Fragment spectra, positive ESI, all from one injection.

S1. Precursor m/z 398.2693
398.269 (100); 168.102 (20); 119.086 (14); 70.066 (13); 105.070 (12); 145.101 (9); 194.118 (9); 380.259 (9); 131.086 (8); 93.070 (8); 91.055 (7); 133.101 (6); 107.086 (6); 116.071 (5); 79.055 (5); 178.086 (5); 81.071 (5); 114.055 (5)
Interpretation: Composition C25H36NO3+; not identified further. CE 27.5.
Annotated peaks: 70.066: C4H8N+ | 79.055: C6H7+ | 81.071: C6H9+ | 91.055: C7H7+ | 93.070: C7H9+ | 105.070: C8H9+ | 107.086: C8H11+ | 114.055: C5H8NO2+ | 116.071: C5H10NO2+ | 119.086: C9H11+ | 131.086: C10H11+ | 133.101: C10H13+ | 145.101: C11H13+ | 168.102: C9H14NO2+ | 178.086: C10H12NO2+ | 194.118: C11H16NO2+ | 380.259: C25H34NO2+ loss of H2O | 398.269: C25H36NO3+ (precursor)

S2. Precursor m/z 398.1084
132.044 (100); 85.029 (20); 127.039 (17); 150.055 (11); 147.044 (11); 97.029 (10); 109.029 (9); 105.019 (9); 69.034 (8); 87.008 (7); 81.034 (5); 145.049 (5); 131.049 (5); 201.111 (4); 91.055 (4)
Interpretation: Composition C17H20NO10+; not identified further. Class: Organooxygen compounds. CE 27.5.
Annotated peaks: 69.034: C4H5O+ | 81.034: C5H5O+ | 85.029: C4H5O2+ | 87.008: C3H3O3+ | 91.055: C7H7+ | 97.029: C5H5O2+ | 105.019: C3H5O4+ | 109.029: C6H5O2+ | 127.039: C6H7O3+ | 131.049: C9H7O+ | 132.044: C8H6NO+ | 145.049: C6H9O4+ | 147.044: C9H7O2+ | 150.055: C8H8NO2+

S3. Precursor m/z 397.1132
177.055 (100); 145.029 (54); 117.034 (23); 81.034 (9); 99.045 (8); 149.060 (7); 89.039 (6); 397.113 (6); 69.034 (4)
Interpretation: Best ion formula, uncertain: C18H21O10+. Class: Cinnamic acids and derivatives. CE 27.5.
Annotated peaks: 69.034: C4H5O+ | 81.034: C5H5O+ | 89.039: C7H5+ | 99.045: C5H7O2+ | 117.034: C8H5O+ | 145.029: C9H5O2+ | 149.060: C9H9O2+ | 177.055: C10H9O3+ | 397.113: C18H21O10+ (precursor)

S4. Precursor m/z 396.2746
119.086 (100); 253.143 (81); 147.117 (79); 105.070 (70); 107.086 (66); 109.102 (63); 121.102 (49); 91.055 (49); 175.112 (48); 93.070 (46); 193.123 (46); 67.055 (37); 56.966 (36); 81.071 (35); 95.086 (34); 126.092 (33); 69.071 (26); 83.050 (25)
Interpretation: Composition C22H38NO5+; not identified further. CE 27.5.
Annotated peaks: 67.055: C5H7+ | 69.071: C5H9+ | 81.071: C6H9+ | 83.050: C5H7O+ | 91.055: C7H7+ | 93.070: C7H9+ | 95.086: C7H11+ | 105.070: C8H9+ | 107.086: C8H11+ | 109.102: C8H13+ | 119.086: C9H11+ | 121.102: C9H13+ | 147.117: C11H15+ | 175.112: C12H15O+ | 193.123: C12H17O2+

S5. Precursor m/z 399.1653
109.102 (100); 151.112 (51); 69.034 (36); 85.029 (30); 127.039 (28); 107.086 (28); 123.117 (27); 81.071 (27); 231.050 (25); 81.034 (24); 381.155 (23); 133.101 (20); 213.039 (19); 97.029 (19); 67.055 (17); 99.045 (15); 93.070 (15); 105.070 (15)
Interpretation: Formula C19H26O9 ([M+H]+), rings plus double bonds: 7. No structure assigned. CE 27.5.
Annotated peaks: 67.055: C5H7+ | 69.034: C4H5O+ | 81.034: C5H5O+ | 81.071: C6H9+ | 85.029: C4H5O2+ | 93.070: C7H9+ | 97.029: C5H5O2+ | 99.045: C5H7O2+ | 105.070: C8H9+ | 107.086: C8H11+ | 109.102: C8H13+ | 123.117: C9H15+ | 127.039: C6H7O3+ | 133.101: C10H13+ | 151.112: C10H15O+ | 213.039: C9H9O6+ | 231.050: C9H11O7+ | 381.155: C19H25O8+ loss of H2O

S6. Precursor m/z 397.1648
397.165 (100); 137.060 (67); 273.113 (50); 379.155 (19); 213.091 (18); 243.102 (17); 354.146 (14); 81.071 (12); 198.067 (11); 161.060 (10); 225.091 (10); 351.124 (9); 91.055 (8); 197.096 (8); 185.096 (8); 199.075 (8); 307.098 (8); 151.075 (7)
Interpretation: Composition C23H25O6+; not identified further. CE 27.5.
Annotated peaks: 81.071: C6H9+ | 91.055: C7H7+ | 137.060: C8H9O2+ | 151.075: C9H11O2+ | 161.060: C10H9O2+ | 185.096: C13H13O+ | 197.096: C14H13O+ | 198.067: C13H10O2+• | 199.075: C13H11O2+ | 213.091: C14H13O2+ | 225.091: C15H13O2+ | 243.102: C15H15O3+ | 273.113: C16H17O4+ | 307.098: C19H15O4+ loss of C4H10O2 | 351.124: C21H19O5+ loss of C2H6O | 354.146: C21H22O5+• | 379.155: C23H23O5+ loss of H2O | 397.165: C23H25O6+ (precursor)

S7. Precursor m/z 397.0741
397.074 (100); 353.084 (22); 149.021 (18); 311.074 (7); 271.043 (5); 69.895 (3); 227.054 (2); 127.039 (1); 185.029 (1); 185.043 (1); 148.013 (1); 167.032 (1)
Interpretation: Ion C15H18NaO11+, likely [M+Na]+ of C15H18O11; structure open. Class: Organooxygen compounds. CE 27.5.
Chance of each structure for C15H18O11 [M+Na]+: Cc1occc(=O)c1OC1OC(COC(=O)CC(=O)O)C(O)C(O)C1O (in silico), p=17% | Cc1cc(OC2OC(COC(=O)CC(=O)O)C(O)C(O)C2O)cc(=O)o1 (in silico), p=3% | none of these, p=80%
Annotated peaks: 127.039: C6H7O3+ | 149.021: C6H6NaO3+ | 167.032: C6H8NaO4+ | 185.029: C4H9O8+ | 185.043: C6H10NaO5+ | 227.054: C8H12NaO6+ | 271.043: C9H12NaO8+ | 311.074: C12H16NaO8+ loss of C3H2O3 | 353.084: C14H18NaO9+ loss of CO2 | 397.074: C15H18NaO11+ (precursor)

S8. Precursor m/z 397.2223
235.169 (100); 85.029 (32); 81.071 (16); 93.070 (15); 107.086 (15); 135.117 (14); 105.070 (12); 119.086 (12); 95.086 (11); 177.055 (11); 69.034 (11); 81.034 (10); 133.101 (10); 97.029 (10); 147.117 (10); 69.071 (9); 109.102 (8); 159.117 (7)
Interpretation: Ion C21H33O7+, likely [M+H]+ of C21H32O7; structure open. CE 27.5.
Annotated peaks: 69.034: C4H5O+ | 69.071: C5H9+ | 81.034: C5H5O+ | 81.071: C6H9+ | 85.029: C4H5O2+ | 93.070: C7H9+ | 95.086: C7H11+ | 97.029: C5H5O2+ | 105.070: C8H9+ | 107.086: C8H11+ | 109.102: C8H13+ | 119.086: C9H11+ | 133.101: C10H13+ | 135.117: C10H15+ | 147.117: C11H15+ | 159.117: C12H15+ | 177.055: C10H9O3+ | 235.169: C15H23O2+

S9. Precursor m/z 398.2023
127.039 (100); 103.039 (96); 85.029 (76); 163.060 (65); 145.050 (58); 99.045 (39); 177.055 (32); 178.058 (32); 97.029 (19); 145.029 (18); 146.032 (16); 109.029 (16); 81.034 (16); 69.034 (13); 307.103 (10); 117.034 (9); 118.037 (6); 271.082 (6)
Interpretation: Ion C16H32NO10+, likely [M+NH4]+ of C16H28O10; structure open. CE 27.5.
Chance of each structure for C16H28O10 [M+NH4]+: CCC(C)OC1OC(COC(=O)CC(C)(O)CC(=O)O)C(O)C(O)C1O (in silico), p=9% | CCCCOC1OC(COC(=O)CC(C)(O)CC(=O)O)C(O)C(O)C1O (in silico), p=4% | CC(C)COC1OC(COC(=O)CC(C)(O)CC(=O)O)C(O)C(O)C1O (in silico), p=3% | none of these, p=84%
Annotated peaks: 69.034: C4H5O+ | 81.034: C5H5O+ | 85.029: C4H5O2+ | 97.029: C5H5O2+ | 99.045: C5H7O2+ | 103.039: C4H7O3+ | 109.029: C6H5O2+ | 117.034: C8H5O+ | 127.039: C6H7O3+ | 145.029: C9H5O2+ | 145.050: C6H9O4+ | 163.060: C6H11O5+ | 177.055: C10H9O3+

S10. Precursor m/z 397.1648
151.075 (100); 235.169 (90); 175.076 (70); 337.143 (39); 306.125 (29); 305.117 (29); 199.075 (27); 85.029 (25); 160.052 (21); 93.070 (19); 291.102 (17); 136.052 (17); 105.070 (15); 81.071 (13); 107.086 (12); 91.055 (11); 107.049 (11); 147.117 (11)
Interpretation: Composition C23H25O6+; not identified further. CE 27.5.
Annotated peaks: 81.071: C6H9+ | 85.029: C4H5O2+ | 91.055: C7H7+ | 93.070: C7H9+ | 105.070: C8H9+ | 107.049: C7H7O+ | 107.086: C8H11+ | 136.052: C8H8O2+• | 147.117: C11H15+ | 151.075: C9H11O2+ | 160.052: C10H8O2+• | 175.076: C11H11O2+ | 199.075: C13H11O2+ | 291.102: C19H15O3+ | 305.117: C20H17O3+ loss of C3H8O3 | 306.125: C20H18O3+• | 337.143: C21H21O4+ loss of C2H4O2

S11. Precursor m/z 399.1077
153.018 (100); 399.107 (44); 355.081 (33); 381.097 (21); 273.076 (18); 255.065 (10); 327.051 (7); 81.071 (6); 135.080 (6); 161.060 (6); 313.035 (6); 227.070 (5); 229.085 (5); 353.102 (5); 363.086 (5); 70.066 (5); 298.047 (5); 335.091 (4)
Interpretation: Composition C21H19O8+; not identified further. CE 27.5.
Annotated peaks: 81.071: C6H9+ | 135.080: C9H11O+ | 153.018: C7H5O4+ | 161.060: C10H9O2+ | 227.070: C14H11O3+ | 273.076: C15H13O5+ | 313.035: C16H9O7+ loss of C5H10O | 327.051: C17H11O7+ loss of C4H8O | 335.091: C20H15O5+ loss of CH2O2 + H2O | 353.102: C20H17O6+ loss of CH2O2 | 355.081: C19H15O7+ loss of C2H4O | 381.097: C21H17O7+ loss of H2O | 399.107: C21H19O8+ (precursor)

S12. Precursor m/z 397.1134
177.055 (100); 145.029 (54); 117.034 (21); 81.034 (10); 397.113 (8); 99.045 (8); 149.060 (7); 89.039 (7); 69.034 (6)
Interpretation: Best ion formula, uncertain: C18H21O10+. Class: Cinnamic acids and derivatives. CE 27.5.
Annotated peaks: 69.034: C4H5O+ | 81.034: C5H5O+ | 89.039: C7H5+ | 99.045: C5H7O2+ | 117.034: C8H5O+ | 145.029: C9H5O2+ | 149.060: C9H9O2+ | 177.055: C10H9O3+ | 397.113: C18H21O10+ (precursor)

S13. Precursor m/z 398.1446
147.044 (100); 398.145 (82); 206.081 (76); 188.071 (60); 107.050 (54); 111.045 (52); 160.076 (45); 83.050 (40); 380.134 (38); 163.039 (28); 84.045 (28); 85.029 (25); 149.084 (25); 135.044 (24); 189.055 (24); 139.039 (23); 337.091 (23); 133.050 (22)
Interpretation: Composition C18H24NO9+; not identified further. Class: Organooxygen compounds. CE 27.5.
Annotated peaks: 83.050: C5H7O+ | 84.045: C4H6NO+ | 85.029: C4H5O2+ | 107.050: C7H7O+ | 111.045: C6H7O2+ | 133.050: C5H9O4+ | 135.044: C8H7O2+ | 139.039: C7H7O3+ | 147.044: C9H7O2+ | 149.084: C9H11NO+• | 160.076: C10H10NO+ | 163.039: C9H7O3+ | 188.071: C11H10NO2+ | 189.055: C11H9O3+ | 206.081: C11H12NO3+ | 337.091: C16H17O8+ loss of C2H7NO | 380.134: C18H22NO8+ loss of H2O | 398.145: C18H24NO9+ (precursor)

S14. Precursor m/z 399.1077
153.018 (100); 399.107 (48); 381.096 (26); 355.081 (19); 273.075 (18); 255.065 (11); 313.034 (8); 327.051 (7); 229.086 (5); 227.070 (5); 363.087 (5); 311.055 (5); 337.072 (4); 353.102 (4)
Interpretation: Composition C21H19O8+; not identified further. CE 27.5.
Annotated peaks: 153.018: C7H5O4+ | 227.070: C14H11O3+ | 229.086: C14H13O3+ | 255.065: C15H11O4+ | 273.075: C15H13O5+ | 311.055: C17H11O6+ loss of C4H8O2 | 313.034: C16H9O7+ loss of C5H10O | 327.051: C17H11O7+ loss of C4H8O | 337.072: C19H13O6+ loss of C2H6O2 | 353.102: C20H17O6+ loss of CH2O2 | 355.081: C19H15O7+ loss of C2H4O | 363.087: C21H15O6+ loss of 2 H2O | 381.096: C21H17O7+ loss of H2O | 399.107: C21H19O8+ (precursor)

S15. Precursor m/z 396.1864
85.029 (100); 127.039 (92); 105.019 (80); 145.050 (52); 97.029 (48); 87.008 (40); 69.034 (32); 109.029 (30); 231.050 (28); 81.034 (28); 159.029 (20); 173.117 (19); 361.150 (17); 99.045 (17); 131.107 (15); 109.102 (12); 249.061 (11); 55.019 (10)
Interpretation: Ion C16H30NO10+, likely [M+NH4]+ of C16H26O10; structure open. CE 27.5.
Chance of each structure for C16H26O10 [M+NH4]+: CCCCCCC(=O)OC1OC(COC(=O)CC(=O)O)C(O)C(O)C1O (in silico), p=17% | none of these, p=83%
Annotated peaks: 55.019: C3H3O+ | 69.034: C4H5O+ | 81.034: C5H5O+ | 85.029: C4H5O2+ | 87.008: C3H3O3+ | 97.029: C5H5O2+ | 99.045: C5H7O2+ | 105.019: C3H5O4+ | 109.029: C6H5O2+ | 109.102: C8H13+ | 127.039: C6H7O3+ | 131.107: C7H15O2+ | 145.050: C6H9O4+ | 159.029: C6H7O5+ | 173.117: C9H17O3+ | 249.061: C9H13O8+ | 361.150: C16H25O9+ loss of H2O + NH3

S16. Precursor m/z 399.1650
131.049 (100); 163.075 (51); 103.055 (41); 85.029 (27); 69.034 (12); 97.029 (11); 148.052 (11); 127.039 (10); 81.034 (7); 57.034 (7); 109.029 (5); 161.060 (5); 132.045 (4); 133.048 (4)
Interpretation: Composition C19H27O9+; not identified further. CE 27.5.
Annotated peaks: 57.034: C3H5O+ | 69.034: C4H5O+ | 81.034: C5H5O+ | 85.029: C4H5O2+ | 97.029: C5H5O2+ | 103.055: C8H7+ | 109.029: C6H5O2+ | 127.039: C6H7O3+ | 131.049: C9H7O+ | 148.052: C9H8O2+• | 161.060: C10H9O2+ | 163.075: C10H11O2+

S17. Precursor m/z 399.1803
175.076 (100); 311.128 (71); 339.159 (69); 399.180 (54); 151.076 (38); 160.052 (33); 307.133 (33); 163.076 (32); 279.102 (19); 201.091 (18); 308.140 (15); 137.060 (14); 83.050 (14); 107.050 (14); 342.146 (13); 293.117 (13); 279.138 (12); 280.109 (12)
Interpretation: Composition C23H27O6+; not identified further. CE 27.5.
Annotated peaks: 83.050: C5H7O+ | 107.050: C7H7O+ | 137.060: C8H9O2+ | 151.076: C9H11O2+ | 160.052: C10H8O2+• | 163.076: C10H11O2+ | 175.076: C11H11O2+ | 201.091: C13H13O2+ | 279.102: C18H15O3+ | 279.138: C19H19O2+ | 280.109: C18H16O3+• | 307.133: C20H19O3+ loss of C3H8O3 | 311.128: C19H19O4+ loss of C4H8O2 | 339.159: C21H23O4+ loss of C2H4O2 | 342.146: C20H22O5+• | 399.180: C23H27O6+ (precursor)

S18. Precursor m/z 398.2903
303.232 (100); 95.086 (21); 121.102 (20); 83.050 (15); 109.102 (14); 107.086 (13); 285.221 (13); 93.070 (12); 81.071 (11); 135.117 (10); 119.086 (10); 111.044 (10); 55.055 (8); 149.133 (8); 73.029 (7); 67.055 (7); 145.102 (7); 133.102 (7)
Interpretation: Ion C22H40NO5+, likely [M+NH4]+ of C22H36O5; structure open. Class: Prenol lipids. CE 27.5.
Annotated peaks: 55.055: C4H7+ | 67.055: C5H7+ | 73.029: C3H5O2+ | 81.071: C6H9+ | 83.050: C5H7O+ | 93.070: C7H9+ | 95.086: C7H11+ | 107.086: C8H11+ | 109.102: C8H13+ | 111.044: C6H7O2+ | 119.086: C9H11+ | 121.102: C9H13+ | 133.102: C10H13+ | 135.117: C10H15+ | 145.102: C11H13+ | 149.133: C11H17+ | 285.221: C20H29O+ | 303.232: C20H31O2+ loss of C2H9NO3

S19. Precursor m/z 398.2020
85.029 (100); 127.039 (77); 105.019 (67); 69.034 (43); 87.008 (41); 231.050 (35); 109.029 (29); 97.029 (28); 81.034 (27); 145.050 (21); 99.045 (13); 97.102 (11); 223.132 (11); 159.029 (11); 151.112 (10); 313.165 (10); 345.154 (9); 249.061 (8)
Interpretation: Ion C16H32NO10+, likely [M+NH4]+ of C16H28O10; structure open. CE 27.5.
Annotated peaks: 69.034: C4H5O+ | 81.034: C5H5O+ | 85.029: C4H5O2+ | 87.008: C3H3O3+ | 97.029: C5H5O2+ | 97.102: C7H13+ | 99.045: C5H7O2+ | 105.019: C3H5O4+ | 109.029: C6H5O2+ | 127.039: C6H7O3+ | 145.050: C6H9O4+ | 151.112: C10H15O+ | 159.029: C6H7O5+ | 223.132: C13H19O3+ | 345.154: C16H25O8+ loss of 2 H2O + NH3

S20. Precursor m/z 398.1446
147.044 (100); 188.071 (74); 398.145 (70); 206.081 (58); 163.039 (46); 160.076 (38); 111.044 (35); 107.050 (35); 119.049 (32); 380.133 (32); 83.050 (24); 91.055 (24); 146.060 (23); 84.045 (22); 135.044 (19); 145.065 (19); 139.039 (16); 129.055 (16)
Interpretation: Composition C18H24NO9+; not identified further. Class: Organooxygen compounds. CE 27.5.
Annotated peaks: 83.050: C5H7O+ | 84.045: C4H6NO+ | 91.055: C7H7+ | 107.050: C7H7O+ | 111.044: C6H7O2+ | 119.049: C8H7O+ | 129.055: C6H9O3+ | 135.044: C8H7O2+ | 139.039: C7H7O3+ | 145.065: C10H9O+ | 146.060: C9H8NO+ | 147.044: C9H7O2+ | 160.076: C10H10NO+ | 163.039: C9H7O3+ | 188.071: C11H10NO2+ | 206.081: C11H12NO3+ | 380.133: C18H22NO8+ loss of H2O | 398.145: C18H24NO9+ (precursor)

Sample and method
Study organism: Solidago canadensis
Acquired on: Q Exactive
Project: Reference metabolome of Solidago canadensis, several tissues, redundant spectra removed
